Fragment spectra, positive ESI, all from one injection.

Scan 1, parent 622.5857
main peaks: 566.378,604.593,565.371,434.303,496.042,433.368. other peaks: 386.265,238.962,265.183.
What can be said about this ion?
Not annotated. Elutes at 3374 s.

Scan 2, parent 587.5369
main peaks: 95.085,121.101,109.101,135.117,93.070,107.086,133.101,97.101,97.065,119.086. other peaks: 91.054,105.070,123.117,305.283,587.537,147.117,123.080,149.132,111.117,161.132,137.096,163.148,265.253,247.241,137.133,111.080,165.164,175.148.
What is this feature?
Tentative composition C39H71O3+. Estimated probability 0.71. Elutes at 3452 s.
Peak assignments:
91.054 C7H7+
93.070 C7H9+
95.085 C7H11+
97.065 C6H9O+
97.101 C7H13+
105.070 C8H9+
107.086 C8H11+
109.101 C8H13+
111.080 C7H11O+
111.117 C8H15+
119.086 C9H11+
121.101 C9H13+
123.080 C8H11O+
123.117 C9H15+
133.101 C10H13+
135.117 C10H15+
137.096 C9H13O+
137.133 C10H17+
147.117 C11H15+
149.132 C11H17+
161.132 C12H17+
163.148 C12H19+
165.164 C12H21+
175.148 C13H19+
247.241 C18H31+
265.253 C18H33O+
305.283 C21H37O+
587.537 C39H71O3+ precursor

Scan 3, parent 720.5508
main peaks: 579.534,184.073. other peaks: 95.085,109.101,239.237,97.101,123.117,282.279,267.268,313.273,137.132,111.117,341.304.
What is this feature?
The ion is C39H79NO8P+. Likely class: Glycerophospholipids. Estimated probability 1.00. Elutes at 3463 s.
Peak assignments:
95.085 C7H11+
97.101 C7H13+
109.101 C8H13+
123.117 C9H15+
184.073 C5H15NO4P+
239.237 C16H31O+
267.268 C18H35O+
282.279 C18H36NO+
579.534 C37H71O4+ loss of C2H8NO4P

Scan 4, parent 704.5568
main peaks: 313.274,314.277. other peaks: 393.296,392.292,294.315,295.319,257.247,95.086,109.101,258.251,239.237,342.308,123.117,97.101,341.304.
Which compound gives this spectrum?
[M+H]+ of PE O-34:1, C39H78NO7P. Estimated probability 0.95. Elutes at 3564 s.
Peak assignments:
95.086 C7H11+
257.247 C16H33O2+
294.315 C20H40N+
313.274 C19H37O3+
392.292 C20H43NO4P+

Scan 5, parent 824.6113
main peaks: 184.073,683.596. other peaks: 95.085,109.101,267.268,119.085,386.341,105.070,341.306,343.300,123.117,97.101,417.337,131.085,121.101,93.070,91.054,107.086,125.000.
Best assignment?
The ion is C47H87NO8P+. Estimated probability 0.99. Elutes at 3599 s.
Peak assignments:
95.085 C7H11+
109.101 C8H13+
184.073 C5H15NO4P+
267.268 C18H35O+
683.596 C45H79O4+ loss of C2H8NO4P

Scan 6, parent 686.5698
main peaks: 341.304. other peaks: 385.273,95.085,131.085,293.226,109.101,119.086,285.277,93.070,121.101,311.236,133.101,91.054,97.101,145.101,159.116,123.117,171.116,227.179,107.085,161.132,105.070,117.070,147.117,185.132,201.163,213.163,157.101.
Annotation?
Level 3: DG 18:0_22:6 | C43H72O5 | [M+NH4]+. Elutes at 3645 s.
Peak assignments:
91.054 C7H7+
93.070 C7H9+
95.085 C7H11+
97.101 C7H13+
109.101 C8H13+
119.086 C9H11+
121.101 C9H13+
123.117 C9H15+
131.085 C10H11+
133.101 C10H13+
145.101 C11H13+
159.116 C12H15+
171.116 C13H15+
293.226 C22H29+
311.236 C22H31O+
341.304 C21H41O3+
385.273 C25H37O3+

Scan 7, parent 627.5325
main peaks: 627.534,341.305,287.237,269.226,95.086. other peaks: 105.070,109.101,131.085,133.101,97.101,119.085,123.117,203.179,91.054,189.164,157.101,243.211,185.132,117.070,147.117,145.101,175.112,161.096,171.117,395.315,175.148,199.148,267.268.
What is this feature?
C41H71O4+; most likely C41H72O5 as [M+H-H2O]+. No structure assigned. Estimated probability 0.93. Elutes at 3688 s.
Peak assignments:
91.054 C7H7+
95.086 C7H11+
97.101 C7H13+
105.070 C8H9+
109.101 C8H13+
117.070 C9H9+
119.085 C9H11+
123.117 C9H15+
131.085 C10H11+
133.101 C10H13+
145.101 C11H13+
147.117 C11H15+
157.101 C12H13+
161.096 C11H13O+
171.117 C13H15+
175.112 C12H15O+
175.148 C13H19+
185.132 C14H17+
189.164 C14H21+
199.148 C15H19+
203.179 C15H23+
243.211 C18H27+
267.268 C18H35O+
269.226 C20H29+
287.237 C20H31O+
341.305 C21H41O3+
395.315 C24H43O4+
627.534 C41H71O4+ precursor

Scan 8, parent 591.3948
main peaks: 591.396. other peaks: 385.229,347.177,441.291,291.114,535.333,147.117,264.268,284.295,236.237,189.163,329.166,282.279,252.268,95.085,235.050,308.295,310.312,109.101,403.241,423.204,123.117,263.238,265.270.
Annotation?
C38H56O3P+; most likely C38H55O3P as [M+H]+. No structure assigned. Estimated probability 0.93. Elutes at 3781 s.
Peak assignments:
95.085 C7H11+
109.101 C8H13+
123.117 C9H15+
147.117 C11H15+
189.163 C14H21+
291.114 C16H20O3P+
347.177 C20H28O3P+
403.241 C24H36O3P+ loss of C14H20
535.333 C34H48O3P+ loss of C4H8
591.396 C38H56O3P+ precursor
Candidates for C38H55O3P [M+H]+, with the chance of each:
(4-tert-butylphenyl) bis(2,4-ditert-butylphenyl) phosphite, CC(C)(C)c1ccc(OP(Oc2ccc(C(C)(C)C)cc2C(C)(C)C)Oc2ccc(C(C)(C)C)cc2C(C)(C)C)cc1: 0.21
not listed: 0.79

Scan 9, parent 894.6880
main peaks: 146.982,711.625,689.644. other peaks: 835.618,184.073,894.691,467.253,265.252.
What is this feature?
Not annotated. Elutes at 3900 s.

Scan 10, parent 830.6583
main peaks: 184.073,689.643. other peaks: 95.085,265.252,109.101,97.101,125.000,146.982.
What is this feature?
The ion is C47H93NO8P+. Estimated probability 0.97. Elutes at 3919 s.
Peak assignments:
95.085 C7H11+
184.073 C5H15NO4P+
689.643 C45H85O4+ loss of C2H8NO4P

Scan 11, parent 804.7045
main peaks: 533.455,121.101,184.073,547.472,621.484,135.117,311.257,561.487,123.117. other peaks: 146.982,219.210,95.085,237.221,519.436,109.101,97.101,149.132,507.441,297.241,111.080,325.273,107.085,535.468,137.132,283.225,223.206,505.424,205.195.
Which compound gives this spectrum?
[M+NH4]+ of TG 47:3, C50H90O6 (rule-based lipid annotation). Elutes at 4120 s.
Peak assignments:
95.085 C7H11+
97.101 C7H13+
107.085 C8H11+
109.101 C8H13+
111.080 C7H11O+
121.101 C9H13+
123.117 C9H15+
135.117 C10H15+
137.132 C10H17+
149.132 C11H17+
205.195 C15H25+
219.210 C16H27+
223.206 C15H27O+
237.221 C16H29O+
283.225 C17H31O3+
297.241 C18H33O3+
311.257 C19H35O3+
325.273 C20H37O3+
505.424 C32H57O4+
507.441 C32H59O4+
533.455 C34H61O4+
547.472 C35H63O4+
561.487 C36H65O4+

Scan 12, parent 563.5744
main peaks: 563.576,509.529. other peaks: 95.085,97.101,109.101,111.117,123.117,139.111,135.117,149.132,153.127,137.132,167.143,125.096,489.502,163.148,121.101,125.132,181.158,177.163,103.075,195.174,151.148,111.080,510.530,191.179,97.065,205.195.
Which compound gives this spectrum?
Tentative composition C38H75O2+. Another ion of the same compound would help confirm this. Estimated probability 0.66. Elutes at 4135 s.
Peak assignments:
95.085 C7H11+
97.065 C6H9O+
97.101 C7H13+
103.075 C5H11O2+
109.101 C8H13+
111.080 C7H11O+
111.117 C8H15+
121.101 C9H13+
123.117 C9H15+
125.096 C8H13O+
125.132 C9H17+
135.117 C10H15+
137.132 C10H17+
139.111 C9H15O+
149.132 C11H17+
151.148 C11H19+
153.127 C10H17O+
163.148 C12H19+
167.143 C11H19O+
177.163 C13H21+
181.158 C12H21O+
191.179 C14H23+
195.174 C13H23O+
205.195 C15H25+
489.502 C34H65O+ loss of C4H10O
509.529 C34H69O2+ loss of C4H6
563.576 C38H75O2+ precursor

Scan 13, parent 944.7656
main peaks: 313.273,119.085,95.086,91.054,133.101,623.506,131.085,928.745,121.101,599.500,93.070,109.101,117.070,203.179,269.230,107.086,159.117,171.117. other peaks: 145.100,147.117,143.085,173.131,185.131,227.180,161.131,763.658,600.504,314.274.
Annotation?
The ion is C61H102NO6+. Likely class: Glycerolipids. Estimated probability 0.99. Elutes at 4161 s.
Peak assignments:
91.054 C7H7+
93.070 C7H9+
95.086 C7H11+
107.086 C8H11+
109.101 C8H13+
117.070 C9H9+
119.085 C9H11+
121.101 C9H13+
131.085 C10H11+
133.101 C10H13+
143.085 C11H11+
147.117 C11H15+
159.117 C12H15+
161.131 C12H17+
171.117 C13H15+
173.131 C13H17+
203.179 C15H23+
313.273 C19H37O3+
623.506 C44H65NO+•
763.658 C51H87O4+ loss of C10H15NO2

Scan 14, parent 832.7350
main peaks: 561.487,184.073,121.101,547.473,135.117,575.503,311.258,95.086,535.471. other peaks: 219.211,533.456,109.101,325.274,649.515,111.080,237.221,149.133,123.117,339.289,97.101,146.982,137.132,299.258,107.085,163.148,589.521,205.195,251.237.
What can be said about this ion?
triacylglycerol; TG 49:3; C52H94O6; [M+NH4]+. Elutes at 4182 s.
Peak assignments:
95.086 C7H11+
97.101 C7H13+
107.085 C8H11+
109.101 C8H13+
111.080 C7H11O+
121.101 C9H13+
123.117 C9H15+
135.117 C10H15+
137.132 C10H17+
149.133 C11H17+
163.148 C12H19+
205.195 C15H25+
219.211 C16H27+
237.221 C16H29O+
251.237 C17H31O+
299.258 C18H35O3+
311.258 C19H35O3+
325.274 C20H37O3+
339.289 C21H39O3+
533.456 C34H61O4+
535.471 C34H63O4+
547.473 C35H63O4+
561.487 C36H65O4+
575.503 C37H67O4+
589.521 C38H69O4+

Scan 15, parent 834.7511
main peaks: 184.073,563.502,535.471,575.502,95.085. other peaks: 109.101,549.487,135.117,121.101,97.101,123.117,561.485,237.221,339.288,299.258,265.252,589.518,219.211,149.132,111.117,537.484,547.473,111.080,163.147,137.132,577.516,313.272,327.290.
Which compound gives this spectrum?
triacylglycerol; TG 49:2; C52H96O6; [M+NH4]+. Elutes at 4211 s.
Peak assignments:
95.085 C7H11+
97.101 C7H13+
109.101 C8H13+
111.080 C7H11O+
111.117 C8H15+
121.101 C9H13+
123.117 C9H15+
135.117 C10H15+
137.132 C10H17+
149.132 C11H17+
163.147 C12H19+
219.211 C16H27+
237.221 C16H29O+
265.252 C18H33O+
299.258 C18H35O3+
327.290 C20H39O3+
339.288 C21H39O3+
535.471 C34H63O4+
547.473 C35H63O4+
549.487 C35H65O4+
561.485 C36H65O4+
563.502 C36H67O4+
575.502 C37H67O4+
589.518 C38H69O4+

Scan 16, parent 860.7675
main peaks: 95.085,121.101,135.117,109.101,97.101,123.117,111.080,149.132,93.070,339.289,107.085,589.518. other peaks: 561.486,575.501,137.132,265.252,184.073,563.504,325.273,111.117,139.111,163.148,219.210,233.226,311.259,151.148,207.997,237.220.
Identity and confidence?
Level 3: TG 51:3 | C54H98O6 | [M+NH4]+. Elutes at 4231 s.
Peak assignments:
93.070 C7H9+
95.085 C7H11+
97.101 C7H13+
107.085 C8H11+
109.101 C8H13+
111.080 C7H11O+
111.117 C8H15+
121.101 C9H13+
123.117 C9H15+
135.117 C10H15+
137.132 C10H17+
139.111 C9H15O+
149.132 C11H17+
151.148 C11H19+
163.148 C12H19+
219.210 C16H27+
233.226 C17H29+
237.220 C16H29O+
265.252 C18H33O+
311.259 C19H35O3+
325.273 C20H37O3+
339.289 C21H39O3+
561.486 C36H65O4+
563.504 C36H67O4+
575.501 C37H67O4+
589.518 C38H69O4+

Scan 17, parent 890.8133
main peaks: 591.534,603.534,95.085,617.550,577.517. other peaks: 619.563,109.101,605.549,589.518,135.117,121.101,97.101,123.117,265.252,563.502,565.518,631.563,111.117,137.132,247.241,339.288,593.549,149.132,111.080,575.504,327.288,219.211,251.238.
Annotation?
triacylglycerol; TG 53:2; C56H104O6; [M+NH4]+. Only the total of carbons and double bonds is known. Elutes at 4314 s.
Peak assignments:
95.085 C7H11+
97.101 C7H13+
109.101 C8H13+
111.080 C7H11O+
111.117 C8H15+
121.101 C9H13+
123.117 C9H15+
135.117 C10H15+
137.132 C10H17+
149.132 C11H17+
219.211 C16H27+
247.241 C18H31+
265.252 C18H33O+
327.288 C20H39O3+
339.288 C21H39O3+
563.502 C36H67O4+
565.518 C36H69O4+
575.504 C37H67O4+
577.517 C37H69O4+
589.518 C38H69O4+
591.534 C38H71O4+
593.549 C38H73O4+
603.534 C39H71O4+
605.549 C39H73O4+
617.550 C40H73O4+
619.563 C40H75O4+
631.563 C41H75O4+

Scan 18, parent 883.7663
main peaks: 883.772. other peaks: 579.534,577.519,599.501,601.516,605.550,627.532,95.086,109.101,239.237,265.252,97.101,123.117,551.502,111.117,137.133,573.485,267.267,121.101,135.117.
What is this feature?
C55H104NaO6+; most likely C55H104O6 as [M+Na]+. No structure assigned. Estimated probability 0.96. Elutes at 4332 s.
Peak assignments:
95.086 C7H11+
97.101 C7H13+
109.101 C8H13+
111.117 C8H15+
123.117 C9H15+
137.133 C10H17+
239.237 C16H31O+
265.252 C18H33O+
267.267 C18H35O+
573.485 C35H66NaO4+
577.519 C37H69O4+
599.501 C37H68NaO4+
601.516 C37H70NaO4+
627.532 C39H72NaO4+
883.772 C55H104NaO6+ precursor

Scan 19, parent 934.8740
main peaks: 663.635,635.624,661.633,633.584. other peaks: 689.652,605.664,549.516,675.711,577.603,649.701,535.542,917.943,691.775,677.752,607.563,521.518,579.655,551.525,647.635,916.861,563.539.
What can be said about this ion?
Level 3: TG 56:1 | C59H112O6 | [M+NH4]+. Sum composition; the individual chains are not resolved. Elutes at 4407 s.
Peak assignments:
535.542 C36H71O2+
607.563 C39H75O4+
633.584 C41H77O4+
677.752 C47H97O+

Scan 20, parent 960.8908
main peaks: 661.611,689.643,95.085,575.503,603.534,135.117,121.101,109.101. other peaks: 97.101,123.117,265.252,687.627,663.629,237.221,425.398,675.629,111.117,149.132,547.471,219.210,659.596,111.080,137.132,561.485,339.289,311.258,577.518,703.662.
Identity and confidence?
triacylglycerol; TG 58:2; C61H114O6; [M+NH4]+. Elutes at 4410 s.
Peak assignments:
95.085 C7H11+
97.101 C7H13+
109.101 C8H13+
111.080 C7H11O+
111.117 C8H15+
121.101 C9H13+
123.117 C9H15+
135.117 C10H15+
137.132 C10H17+
149.132 C11H17+
219.210 C16H27+
237.221 C16H29O+
265.252 C18H33O+
311.258 C19H35O3+
339.289 C21H39O3+
425.398 C27H53O3+
547.471 C35H63O4+
561.485 C36H65O4+
575.503 C37H67O4+
577.518 C37H69O4+
603.534 C39H71O4+
659.596 C43H79O4+
661.611 C43H81O4+
663.629 C43H83O4+
675.629 C44H83O4+
687.627 C45H83O4+
689.643 C45H85O4+
703.662 C46H87O4+

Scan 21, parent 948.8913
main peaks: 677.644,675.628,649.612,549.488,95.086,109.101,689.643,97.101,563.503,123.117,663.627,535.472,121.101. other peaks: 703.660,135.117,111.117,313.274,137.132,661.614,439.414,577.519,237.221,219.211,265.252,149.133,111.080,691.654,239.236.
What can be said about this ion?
Lipid: TG 57:1 (C60H114O6, [M+NH4]+). Only the total of carbons and double bonds is known. Elutes at 4420 s.
Peak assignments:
95.086 C7H11+
97.101 C7H13+
109.101 C8H13+
111.080 C7H11O+
111.117 C8H15+
121.101 C9H13+
123.117 C9H15+
135.117 C10H15+
137.132 C10H17+
149.133 C11H17+
219.211 C16H27+
237.221 C16H29O+
239.236 C16H31O+
265.252 C18H33O+
313.274 C19H37O3+
439.414 C28H55O3+
535.472 C34H63O4+
549.488 C35H65O4+
563.503 C36H67O4+
577.519 C37H69O4+
649.612 C42H81O4+
661.614 C43H81O4+
663.627 C43H83O4+
675.628 C44H83O4+
677.644 C44H85O4+
689.643 C45H85O4+
703.660 C46H87O4+

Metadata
Source: Mus musculus
Acquired on: LTQ Orbitrap Velos
Preparation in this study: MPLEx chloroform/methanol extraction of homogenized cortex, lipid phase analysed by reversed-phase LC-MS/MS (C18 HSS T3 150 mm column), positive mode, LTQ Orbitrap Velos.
Material: brain cortex
Extract: MPLEx chloroform/methanol, lipid phase
Time: 1 days
Strain: C57BL/6J
Treatment: wild-type West Nile virus
Method: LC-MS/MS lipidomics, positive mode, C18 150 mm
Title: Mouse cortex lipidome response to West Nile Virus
Keywords: omics, lipidomics, WNV
